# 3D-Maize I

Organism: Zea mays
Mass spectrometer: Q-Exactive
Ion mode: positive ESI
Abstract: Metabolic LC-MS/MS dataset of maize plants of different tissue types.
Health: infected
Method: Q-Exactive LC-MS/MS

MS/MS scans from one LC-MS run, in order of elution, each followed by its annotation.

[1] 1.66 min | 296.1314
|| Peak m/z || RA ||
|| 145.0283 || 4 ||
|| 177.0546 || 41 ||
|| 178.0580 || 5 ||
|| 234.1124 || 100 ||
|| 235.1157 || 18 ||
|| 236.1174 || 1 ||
C15H22NO3S+; most likely C15H22NO3S as [M]+. No structure assigned. (p = 0.97).
Possible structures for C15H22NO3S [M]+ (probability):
COc1cc(C=CC(=O)NCCC[S+](C)C)ccc1O (in silico): 0.23
something else: 0.77
Fragment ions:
145.0283 C9H5O2+
177.0546 C10H9O3+
234.1124 C13H16NO3+ (loss of C2H6S)

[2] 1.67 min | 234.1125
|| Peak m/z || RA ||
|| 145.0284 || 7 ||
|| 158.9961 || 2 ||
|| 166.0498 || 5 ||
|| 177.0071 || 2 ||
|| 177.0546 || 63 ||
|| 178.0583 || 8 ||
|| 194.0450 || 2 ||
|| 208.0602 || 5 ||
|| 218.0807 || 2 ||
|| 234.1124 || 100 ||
Composition C13H16NO3+; not identified further. (p = 1.00) Possibly an in-source product of 1.
Fragment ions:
145.0284 C9H5O2+ (loss of C4H11NO)
166.0498 C8H8NO3+ (loss of C5H8)
177.0546 C10H9O3+ (loss of C3H7N)
234.1124 precursor

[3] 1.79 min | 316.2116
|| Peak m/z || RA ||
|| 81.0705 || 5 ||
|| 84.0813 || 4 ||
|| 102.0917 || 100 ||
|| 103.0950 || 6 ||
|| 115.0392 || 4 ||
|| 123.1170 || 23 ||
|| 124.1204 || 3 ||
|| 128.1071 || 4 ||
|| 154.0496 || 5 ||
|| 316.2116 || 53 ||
C16H30NO5+; most likely C16H29NO5 as [M+H]+. No structure assigned. Class: Fatty Acyls. (p = 0.92).
Possible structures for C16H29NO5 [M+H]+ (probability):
COC(=O)CCC(=O)OCCN1C(C)(C)CC(O)CC1(C)C: 0.11
CC1(C)CC(OC(=O)CCCC(=O)O)CC(C)(C)N1CCO (in silico): 0.03
COC(=O)CCC(=O)OC1CC(C)(C)N(CCO)C(C)(C)C1 (in silico): 0.03
something else: 0.83
Fragment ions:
81.0705 C6H9+
102.0917 C5H12NO+
115.0392 C5H7O3+
123.1170 C9H15+
128.1071 C7H14NO+
154.0496 C7H8NO3+
316.2116 precursor

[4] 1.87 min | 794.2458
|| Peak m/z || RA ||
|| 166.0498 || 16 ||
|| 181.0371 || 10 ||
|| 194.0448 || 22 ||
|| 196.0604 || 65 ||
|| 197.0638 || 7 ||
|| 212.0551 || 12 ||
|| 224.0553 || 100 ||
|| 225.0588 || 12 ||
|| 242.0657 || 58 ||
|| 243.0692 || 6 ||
Unassigned.

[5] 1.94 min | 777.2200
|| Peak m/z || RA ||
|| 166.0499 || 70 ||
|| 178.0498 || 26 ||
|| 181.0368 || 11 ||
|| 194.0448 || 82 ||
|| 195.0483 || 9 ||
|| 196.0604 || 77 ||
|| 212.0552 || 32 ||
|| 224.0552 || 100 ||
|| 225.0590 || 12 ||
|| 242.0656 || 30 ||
No confident match or formula.

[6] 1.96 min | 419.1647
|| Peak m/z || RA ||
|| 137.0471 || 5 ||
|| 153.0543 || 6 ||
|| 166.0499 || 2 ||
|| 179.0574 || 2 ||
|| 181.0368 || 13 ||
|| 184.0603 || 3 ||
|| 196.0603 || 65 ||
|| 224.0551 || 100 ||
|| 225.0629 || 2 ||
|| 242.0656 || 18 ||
C17H27N2O10+; most likely C17H23NO10 as [M+NH4]+. No structure assigned. (p = 0.98).
Fragment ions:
153.0543 C8H9O3+
181.0368 C8H7NO4+•
196.0603 C9H10NO4+
224.0551 C10H10NO5+
242.0656 C10H12NO6+

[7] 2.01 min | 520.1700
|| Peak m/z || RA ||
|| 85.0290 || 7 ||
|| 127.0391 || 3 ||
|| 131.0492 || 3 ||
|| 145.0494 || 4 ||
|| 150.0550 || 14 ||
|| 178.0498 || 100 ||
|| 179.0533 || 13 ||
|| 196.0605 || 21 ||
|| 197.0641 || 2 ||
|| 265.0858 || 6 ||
Composition C21H30NO14+; not identified further. (p = 1.00).
Fragment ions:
85.0290 C4H5O2+
150.0550 C8H8NO2+
178.0498 C9H8NO3+
196.0605 C9H10NO4+
265.0858 C17H13O3+

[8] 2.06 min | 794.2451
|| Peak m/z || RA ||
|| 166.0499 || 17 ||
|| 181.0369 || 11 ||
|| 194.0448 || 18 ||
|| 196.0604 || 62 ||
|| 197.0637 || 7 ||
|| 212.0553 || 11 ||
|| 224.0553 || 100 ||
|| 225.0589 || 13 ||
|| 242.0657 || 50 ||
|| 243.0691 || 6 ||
Not annotated.

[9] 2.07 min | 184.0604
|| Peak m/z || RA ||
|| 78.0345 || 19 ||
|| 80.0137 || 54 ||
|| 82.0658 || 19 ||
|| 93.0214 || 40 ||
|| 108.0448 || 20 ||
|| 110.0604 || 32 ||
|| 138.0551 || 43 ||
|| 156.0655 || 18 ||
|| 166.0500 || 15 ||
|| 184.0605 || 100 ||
C8H10NO4+; most likely C8H9NO4 as [M+H]+. No structure assigned. Class: Pyridines and derivatives. (p = 0.99).
Possible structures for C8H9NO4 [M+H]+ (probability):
3,6-dimethoxypyridine-2-carboxylic acid, COc1ccc(OC)c(C(=O)O)n1: 0.11
something else: 0.89
Fragment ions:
78.0345 C5H4N+
80.0137 C4H2NO+
82.0658 C5H8N+
93.0214 C5H3NO+•
108.0448 C6H6NO+ (loss of C2H4O3)
110.0604 C6H8NO+ (loss of C2H2O3)
138.0551 C7H8NO2+ (loss of CH2O2)
156.0655 C7H10NO3+ (loss of CO)
166.0500 C8H8NO3+ (loss of H2O)
184.0605 precursor

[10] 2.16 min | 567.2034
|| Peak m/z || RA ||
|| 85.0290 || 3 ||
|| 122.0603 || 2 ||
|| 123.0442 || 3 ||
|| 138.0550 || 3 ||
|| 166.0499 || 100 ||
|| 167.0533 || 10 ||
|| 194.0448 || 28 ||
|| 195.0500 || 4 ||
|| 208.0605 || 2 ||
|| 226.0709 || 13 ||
C22H35N2O15+; most likely C22H31NO15 as [M+NH4]+. No structure assigned. Class: Benzoxazines. (p = 0.99).
Possible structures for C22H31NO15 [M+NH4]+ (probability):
COc1ccc2c(c1)OC(OC1OC(CO)C(O)C(OC3OC(CO)C(O)C(O)C3O)C1O)C(=O)N2OC (in silico): 0.07
COc1ccc2c(c1)OC(OC1OC(COC3OC(CO)C(O)C(O)C3O)C(O)C(O)C1O)C(=O)N2OC (in silico): 0.05
COc1ccc2c(c1)OC(OC1OC(CO)C(OC3OC(CO)C(O)C(O)C3O)C(O)C1O)C(=O)N2OC (in silico): 0.04
something else: 0.84
Fragment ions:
166.0499 C8H8NO3+
194.0448 C9H8NO4+
226.0709 C10H12NO5+

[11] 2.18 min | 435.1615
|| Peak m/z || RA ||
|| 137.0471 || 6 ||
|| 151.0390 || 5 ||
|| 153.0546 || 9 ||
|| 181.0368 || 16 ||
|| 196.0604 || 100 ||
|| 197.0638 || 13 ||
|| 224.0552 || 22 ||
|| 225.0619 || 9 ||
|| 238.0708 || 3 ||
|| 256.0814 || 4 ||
C17H27N2O11+; most likely C17H23NO11 as [M+NH4]+. No structure assigned. (p = 0.95).
Possible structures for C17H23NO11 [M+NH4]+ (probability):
HDM2BOA-glucoside, COc1ccc2c(c1OC)OC(OC1OC(CO)C(O)C(O)C1O)C(=O)N2OC: 0.48
something else: 0.52
Fragment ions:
151.0390 C8H7O3+
153.0546 C8H9O3+
181.0368 C8H7NO4+•
196.0604 C9H10NO4+
224.0552 C10H10NO5+
225.0619 C7H13O8+
256.0814 C11H14NO6+

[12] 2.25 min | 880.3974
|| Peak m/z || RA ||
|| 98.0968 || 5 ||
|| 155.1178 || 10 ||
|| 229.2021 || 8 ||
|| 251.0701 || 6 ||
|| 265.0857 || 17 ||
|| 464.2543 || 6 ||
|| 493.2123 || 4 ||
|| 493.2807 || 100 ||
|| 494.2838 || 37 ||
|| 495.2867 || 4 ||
Unassigned.

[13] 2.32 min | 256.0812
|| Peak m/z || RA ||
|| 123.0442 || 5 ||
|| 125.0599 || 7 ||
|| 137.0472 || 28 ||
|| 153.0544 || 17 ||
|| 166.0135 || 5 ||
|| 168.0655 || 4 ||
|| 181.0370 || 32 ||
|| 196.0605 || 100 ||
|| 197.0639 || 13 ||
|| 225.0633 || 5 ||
Composition C11H14NO6+; not identified further. (p = 0.98).
Fragment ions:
123.0442 C7H7O2+
125.0599 C7H9O2+
137.0472 C7H7NO2+•
153.0544 C8H9O3+
166.0135 C7H4NO4+ (loss of C4H10O2)
168.0655 C8H10NO3+ (loss of C3H4O3)
181.0370 C8H7NO4+•
196.0605 C9H10NO4+ (loss of C2H4O2)

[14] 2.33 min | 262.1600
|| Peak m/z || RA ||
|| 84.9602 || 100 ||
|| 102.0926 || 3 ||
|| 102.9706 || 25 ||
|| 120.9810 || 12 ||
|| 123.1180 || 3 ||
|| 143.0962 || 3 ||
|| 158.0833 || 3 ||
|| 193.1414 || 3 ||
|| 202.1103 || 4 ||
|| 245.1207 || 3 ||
No annotation.

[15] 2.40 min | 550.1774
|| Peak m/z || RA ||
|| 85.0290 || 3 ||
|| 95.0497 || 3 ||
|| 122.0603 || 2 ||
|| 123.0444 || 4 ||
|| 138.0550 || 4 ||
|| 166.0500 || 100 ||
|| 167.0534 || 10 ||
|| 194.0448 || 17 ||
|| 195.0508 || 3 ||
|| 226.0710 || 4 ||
Composition C22H32NO15+; not identified further. Class: Benzoxazines. (p = 0.99).
Fragment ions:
166.0500 C8H8NO3+
194.0448 C9H8NO4+

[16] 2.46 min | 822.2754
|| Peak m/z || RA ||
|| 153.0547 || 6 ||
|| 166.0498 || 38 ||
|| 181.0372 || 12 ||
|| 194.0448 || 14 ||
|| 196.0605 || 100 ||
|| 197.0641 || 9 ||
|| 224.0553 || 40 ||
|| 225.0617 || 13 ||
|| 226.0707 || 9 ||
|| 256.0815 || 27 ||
Not annotated.

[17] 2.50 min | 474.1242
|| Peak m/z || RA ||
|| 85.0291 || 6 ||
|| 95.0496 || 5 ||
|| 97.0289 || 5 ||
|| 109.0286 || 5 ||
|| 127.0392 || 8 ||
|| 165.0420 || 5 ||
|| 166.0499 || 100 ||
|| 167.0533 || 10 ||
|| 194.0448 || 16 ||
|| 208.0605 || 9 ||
Composition C19H24NO13+; not identified further. Class: Organooxygen compounds. (p = 0.99).
Fragment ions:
85.0291 C4H5O2+
95.0496 C6H7O+
97.0289 C5H5O2+
109.0286 C6H5O2+
127.0392 C6H7O3+
166.0499 C8H8NO3+
194.0448 C9H8NO4+
208.0605 C10H10NO4+

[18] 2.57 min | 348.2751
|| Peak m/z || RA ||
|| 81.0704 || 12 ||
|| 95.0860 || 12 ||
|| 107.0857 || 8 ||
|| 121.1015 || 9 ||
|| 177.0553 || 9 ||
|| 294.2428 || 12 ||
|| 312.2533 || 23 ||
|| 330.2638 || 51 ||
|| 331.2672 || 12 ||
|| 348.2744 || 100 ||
C18H38NO5+; most likely C18H37NO5 as [M+H]+. No structure assigned. (p = 0.94).
Fragment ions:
81.0704 C6H9+
95.0860 C7H11+
107.0857 C8H11+
121.1015 C9H13+
294.2428 C18H32NO2+ (loss of 3 H2O)
312.2533 C18H34NO3+ (loss of 2 H2O)
330.2638 C18H36NO4+ (loss of H2O)
348.2744 precursor

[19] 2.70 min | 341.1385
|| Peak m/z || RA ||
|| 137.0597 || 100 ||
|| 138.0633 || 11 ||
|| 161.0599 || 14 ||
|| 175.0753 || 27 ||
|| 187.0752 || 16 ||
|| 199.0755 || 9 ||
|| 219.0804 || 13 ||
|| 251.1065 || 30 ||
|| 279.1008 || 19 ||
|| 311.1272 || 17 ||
Composition C20H21O5+; not identified further. (p = 1.00).
Possible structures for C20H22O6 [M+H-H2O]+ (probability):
Dehydrodiconiferyl alcohol, COc1cc(C2Oc3c(OC)cc(C=CCO)cc3C2CO)ccc1O: 0.09
COc1cc(C2Oc3cc(C=CCO)cc(OC)c3C2CO)ccc1O: 0.03
something else: 0.88
Fragment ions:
137.0597 C8H9O2+
161.0599 C10H9O2+
175.0753 C11H11O2+
187.0752 C12H11O2+
199.0755 C13H11O2+
219.0804 C16H11O+
251.1065 C17H15O2+ (loss of C3H6O3)
279.1008 C18H15O3+ (loss of C2H6O2)
311.1272 C19H19O4+ (loss of CH2O)

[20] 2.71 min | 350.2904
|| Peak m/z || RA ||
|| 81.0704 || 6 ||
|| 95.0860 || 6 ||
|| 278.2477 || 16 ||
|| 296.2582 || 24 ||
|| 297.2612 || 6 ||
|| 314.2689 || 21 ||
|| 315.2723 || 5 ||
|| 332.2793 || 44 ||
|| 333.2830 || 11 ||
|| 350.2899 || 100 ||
C18H40NO5+; most likely C18H39NO5 as [M+H]+. No structure assigned. (p = 0.96).
Fragment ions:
81.0704 C6H9+
95.0860 C7H11+
278.2477 C18H32NO+ (loss of H8O4)
296.2582 C18H34NO2+ (loss of 3 H2O)
314.2689 C18H36NO3+ (loss of 2 H2O)
332.2793 C18H38NO4+ (loss of H2O)
350.2899 precursor

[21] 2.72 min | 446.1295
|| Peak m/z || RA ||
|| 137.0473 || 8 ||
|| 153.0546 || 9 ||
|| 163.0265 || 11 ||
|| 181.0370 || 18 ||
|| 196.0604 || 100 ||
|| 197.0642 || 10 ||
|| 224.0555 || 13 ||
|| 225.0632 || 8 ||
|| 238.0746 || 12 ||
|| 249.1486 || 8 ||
C18H24NO12+; most likely C18H23NO12 as [M+H]+. No structure assigned. (p = 0.90).
Fragment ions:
153.0546 C8H9O3+
163.0265 C8H5NO3+•
181.0370 C8H7NO4+•
196.0604 C9H10NO4+
224.0555 C10H10NO5+
249.1486 C15H21O3+

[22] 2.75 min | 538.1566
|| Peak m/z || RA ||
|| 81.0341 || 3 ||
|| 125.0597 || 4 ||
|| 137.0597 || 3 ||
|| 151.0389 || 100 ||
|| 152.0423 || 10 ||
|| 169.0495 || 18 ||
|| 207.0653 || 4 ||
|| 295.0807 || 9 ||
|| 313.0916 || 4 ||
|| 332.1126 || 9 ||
Composition C24H28NO13+; not identified further. (p = 0.97).
Fragment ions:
125.0597 C7H9O2+
151.0389 C8H7O3+
169.0495 C8H9O4+
207.0653 C11H11O4+
295.0807 C14H15O7+
332.1126 C17H18NO6+

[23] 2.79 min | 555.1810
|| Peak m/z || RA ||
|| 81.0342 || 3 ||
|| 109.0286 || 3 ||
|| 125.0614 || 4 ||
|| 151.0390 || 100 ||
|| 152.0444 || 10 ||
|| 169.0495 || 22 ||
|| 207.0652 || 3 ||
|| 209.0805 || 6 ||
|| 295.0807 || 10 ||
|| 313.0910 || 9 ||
C24H31N2O13+; most likely C24H27NO13 as [M+NH4]+. No structure assigned. (p = 0.98).
Possible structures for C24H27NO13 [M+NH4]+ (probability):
COc1cc(C(=O)OCC2OC(Oc3ccc(C(=O)NCC(=O)O)cc3OC)C(O)C(O)C2O)ccc1O (in silico): 0.12
something else: 0.88
Fragment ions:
151.0390 C8H7O3+
169.0495 C8H9O4+
209.0805 C11H13O4+
295.0807 C14H15O7+
313.0910 C14H17O8+

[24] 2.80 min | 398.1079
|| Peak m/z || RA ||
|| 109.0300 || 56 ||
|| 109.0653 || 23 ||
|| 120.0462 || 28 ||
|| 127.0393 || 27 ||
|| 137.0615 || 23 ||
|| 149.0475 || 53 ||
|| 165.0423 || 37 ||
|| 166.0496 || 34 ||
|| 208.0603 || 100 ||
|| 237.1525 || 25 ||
Composition C17H20NO10+; not identified further. This ion alone may not settle the call. (p = 0.91).
Fragment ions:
109.0653 C7H9O+
127.0393 C6H7O3+
149.0475 C8H7NO2+•
165.0423 C8H7NO3+•
166.0496 C8H8NO3+
208.0603 C10H10NO4+

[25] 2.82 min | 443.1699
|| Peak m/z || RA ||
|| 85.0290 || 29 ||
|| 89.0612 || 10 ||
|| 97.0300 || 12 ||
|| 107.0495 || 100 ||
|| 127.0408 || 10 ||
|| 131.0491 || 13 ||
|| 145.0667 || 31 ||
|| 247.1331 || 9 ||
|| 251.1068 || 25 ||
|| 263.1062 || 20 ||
Composition C24H27O8+; not identified further. (p = 0.93).
Possible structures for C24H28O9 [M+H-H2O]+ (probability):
OCC=Cc1ccc2c(c1)C(CO)C(c1ccc(OC3OC(CO)C(O)C(O)C3O)cc1)O2 (in silico): 0.13
something else: 0.87
Fragment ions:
85.0290 C4H5O2+
107.0495 C7H7O+
131.0491 C9H7O+
247.1331 C15H19O3+
251.1068 C17H15O2+
263.1062 C18H15O2+

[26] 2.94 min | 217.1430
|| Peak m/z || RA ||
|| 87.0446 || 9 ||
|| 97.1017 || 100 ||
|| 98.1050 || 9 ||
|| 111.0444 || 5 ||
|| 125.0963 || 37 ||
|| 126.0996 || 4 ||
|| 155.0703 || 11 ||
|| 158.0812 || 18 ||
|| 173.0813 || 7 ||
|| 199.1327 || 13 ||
Composition C11H21O4+; not identified further. (p = 1.00).
Fragment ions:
87.0446 C4H7O2+
97.1017 C7H13+
111.0444 C6H7O2+
125.0963 C8H13O+ (loss of C3H8O3)
155.0703 C8H11O3+ (loss of C3H10O)
173.0813 C8H13O4+ (loss of C3H8)
199.1327 C11H19O3+ (loss of H2O)

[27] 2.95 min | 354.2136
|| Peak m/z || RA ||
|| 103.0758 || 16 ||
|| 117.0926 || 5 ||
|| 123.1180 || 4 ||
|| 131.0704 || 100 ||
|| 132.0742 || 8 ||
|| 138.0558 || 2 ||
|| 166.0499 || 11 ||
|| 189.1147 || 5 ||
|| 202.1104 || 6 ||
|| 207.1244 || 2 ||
C15H32NO8+; most likely C15H28O8 as [M+NH4]+. No structure assigned. (p = 0.91).
Fragment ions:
103.0758 C5H11O2+
131.0704 C6H11O3+
166.0499 C8H8NO3+

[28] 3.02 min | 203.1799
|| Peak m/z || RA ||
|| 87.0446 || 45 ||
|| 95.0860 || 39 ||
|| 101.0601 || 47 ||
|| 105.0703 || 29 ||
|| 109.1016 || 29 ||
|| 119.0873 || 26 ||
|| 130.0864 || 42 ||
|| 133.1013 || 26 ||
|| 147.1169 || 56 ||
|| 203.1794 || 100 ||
Composition C15H23+; not identified further. (p = 0.99).
Fragment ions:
95.0860 C7H11+
105.0703 C8H9+ (loss of C7H14)
109.1016 C8H13+ (loss of C7H10)
133.1013 C10H13+ (loss of C5H10)
147.1169 C11H15+ (loss of C4H8)
203.1794 precursor

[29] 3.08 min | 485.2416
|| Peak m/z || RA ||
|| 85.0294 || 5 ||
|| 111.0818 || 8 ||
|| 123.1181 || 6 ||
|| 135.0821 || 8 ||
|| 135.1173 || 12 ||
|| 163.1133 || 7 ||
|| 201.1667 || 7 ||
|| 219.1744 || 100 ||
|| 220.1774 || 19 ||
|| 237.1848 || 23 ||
Composition C24H37O10+; not identified further. Class: Prenol lipids. (p = 0.98).
Fragment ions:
85.0294 C4H5O2+
111.0818 C7H11O+
123.1181 C9H15+
135.1173 C10H15+
163.1133 C11H15O+
219.1744 C15H23O+
237.1848 C15H25O2+

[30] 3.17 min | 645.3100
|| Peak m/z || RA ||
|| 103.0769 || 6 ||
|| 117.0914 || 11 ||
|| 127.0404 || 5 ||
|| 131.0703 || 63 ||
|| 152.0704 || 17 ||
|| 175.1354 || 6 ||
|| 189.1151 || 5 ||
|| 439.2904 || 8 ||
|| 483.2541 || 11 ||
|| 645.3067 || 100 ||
Not annotated.

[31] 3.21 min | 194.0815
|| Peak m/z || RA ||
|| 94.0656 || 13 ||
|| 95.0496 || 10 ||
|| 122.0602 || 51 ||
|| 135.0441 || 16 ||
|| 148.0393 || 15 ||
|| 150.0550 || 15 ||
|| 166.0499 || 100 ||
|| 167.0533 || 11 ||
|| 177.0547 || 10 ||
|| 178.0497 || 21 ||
C10H12NO3+; most likely C10H11NO3 as [M+H]+. No structure assigned. Class: Benzene and substituted derivatives. (p = 0.88).
Fragment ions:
94.0656 C6H8N+
95.0496 C6H7O+ (loss of C4H5NO2)
122.0602 C7H8NO+ (loss of C3H4O2)
135.0441 C8H7O2+ (loss of C2H5NO)
148.0393 C8H6NO2+ (loss of C2H6O)
150.0550 C8H8NO2+ (loss of C2H4O)
166.0499 C8H8NO3+ (loss of C2H4)
177.0547 C10H9O3+ (loss of NH3)
178.0497 C9H8NO3+ (loss of CH4)

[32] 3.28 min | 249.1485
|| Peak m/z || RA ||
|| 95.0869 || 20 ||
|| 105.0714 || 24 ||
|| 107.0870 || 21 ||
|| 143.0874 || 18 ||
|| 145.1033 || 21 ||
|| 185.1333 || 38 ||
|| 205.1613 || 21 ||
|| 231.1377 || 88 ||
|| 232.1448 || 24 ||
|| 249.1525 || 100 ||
Level 3: C15H20O3 | [M+H]+ | parthenolide or isomer | C=C1C(=O)OC2C1CCC(C)=CCCC1(C)OC21. Belongs to Prenol lipids.
Fragment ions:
95.0869 C7H11+
185.1333 C14H17+ (loss of CH2O2 + H2O)
231.1377 C15H19O2+ (loss of H2O)

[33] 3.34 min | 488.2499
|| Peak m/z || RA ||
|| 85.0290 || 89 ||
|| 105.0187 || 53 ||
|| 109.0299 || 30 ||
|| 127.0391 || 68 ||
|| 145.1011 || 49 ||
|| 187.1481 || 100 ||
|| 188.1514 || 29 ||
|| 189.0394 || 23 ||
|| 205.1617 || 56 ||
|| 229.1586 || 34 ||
C23H38NO10+; most likely C23H34O10 as [M+NH4]+. No structure assigned. (p = 0.94).
Fragment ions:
85.0290 C4H5O2+
105.0187 C3H5O4+
127.0391 C6H7O3+
145.1011 C11H13+
187.1481 C14H19+
189.0394 C7H9O6+
229.1586 C16H21O+

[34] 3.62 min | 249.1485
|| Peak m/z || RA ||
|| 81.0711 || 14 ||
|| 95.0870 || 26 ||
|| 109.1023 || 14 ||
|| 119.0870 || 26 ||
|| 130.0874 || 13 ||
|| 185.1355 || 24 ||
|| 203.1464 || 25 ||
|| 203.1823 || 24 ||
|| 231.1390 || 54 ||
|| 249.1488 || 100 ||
Composition C15H21O3+; not identified further. (p = 1.00).
Possible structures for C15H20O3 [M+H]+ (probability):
parthenolide, C=C1C(=O)OC2C1CCC(C)=CCCC1(C)OC21: 0.10
Damsin, C=C1C(=O)OC2C1CCC(C)C1CCC(=O)C12C: 0.07
something else: 0.83
Fragment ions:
81.0711 C6H9+
109.1023 C8H13+
119.0870 C9H11+
231.1390 C15H19O2+ (loss of H2O)
249.1488 precursor

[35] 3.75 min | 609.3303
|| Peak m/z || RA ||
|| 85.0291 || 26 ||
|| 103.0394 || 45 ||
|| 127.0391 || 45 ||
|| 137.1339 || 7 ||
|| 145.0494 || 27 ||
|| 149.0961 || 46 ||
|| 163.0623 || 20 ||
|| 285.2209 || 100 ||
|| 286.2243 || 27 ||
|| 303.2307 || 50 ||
Composition C32H49O11+; not identified further. (p = 0.92).
Fragment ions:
85.0291 C4H5O2+
103.0394 C4H7O3+
127.0391 C6H7O3+
137.1339 C10H17+
145.0494 C6H9O4+
149.0961 C10H13O+
285.2209 C20H29O+

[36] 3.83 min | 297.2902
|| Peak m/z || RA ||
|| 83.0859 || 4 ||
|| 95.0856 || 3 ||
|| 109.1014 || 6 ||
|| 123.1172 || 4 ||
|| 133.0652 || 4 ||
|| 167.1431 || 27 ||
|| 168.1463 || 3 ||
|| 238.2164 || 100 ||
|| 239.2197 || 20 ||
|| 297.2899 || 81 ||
Composition C18H37N2O+; not identified further. (p = 1.00).
Fragment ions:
83.0859 C6H11+
109.1014 C8H13+
167.1431 C11H19O+
238.2164 C15H28NO+ (loss of C3H9N)
297.2899 precursor

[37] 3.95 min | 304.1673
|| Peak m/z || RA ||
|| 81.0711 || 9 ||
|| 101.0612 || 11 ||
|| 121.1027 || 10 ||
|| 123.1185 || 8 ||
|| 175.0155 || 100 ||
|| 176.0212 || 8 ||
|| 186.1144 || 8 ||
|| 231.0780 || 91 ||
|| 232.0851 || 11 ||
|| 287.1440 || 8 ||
C14H27NO4P+; most likely C14H23O4P as [M+NH4]+. No structure assigned. (p = 0.93).
Possible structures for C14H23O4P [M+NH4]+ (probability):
dibutyl phenyl phosphate, CCCCOP(=O)(OCCCC)Oc1ccccc1: 0.10
(2,4-ditert-butylphenyl) dihydrogen phosphate, CC(C)(C)c1ccc(OP(=O)(O)O)c(C(C)(C)C)c1: 0.09
(3,5-ditert-butylphenyl) dihydrogen phosphate, CC(C)(C)c1cc(OP(=O)(O)O)cc(C(C)(C)C)c1: 0.05
something else: 0.76
Fragment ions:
81.0711 C6H9+
121.1027 C9H13+
175.0155 C6H8O4P+
231.0780 C10H16O4P+ (loss of C4H11N)

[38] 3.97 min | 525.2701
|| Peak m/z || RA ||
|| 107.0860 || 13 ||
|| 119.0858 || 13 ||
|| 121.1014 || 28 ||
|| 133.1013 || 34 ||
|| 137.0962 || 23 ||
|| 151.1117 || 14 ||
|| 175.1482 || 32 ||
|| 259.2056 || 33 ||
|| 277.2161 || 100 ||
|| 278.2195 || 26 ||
Composition C27H41O10+; not identified further. (p = 0.92).
Fragment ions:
107.0860 C8H11+
119.0858 C9H11+
121.1014 C9H13+
133.1013 C10H13+
137.0962 C9H13O+
151.1117 C10H15O+
175.1482 C13H19+
259.2056 C18H27O+
277.2161 C18H29O2+
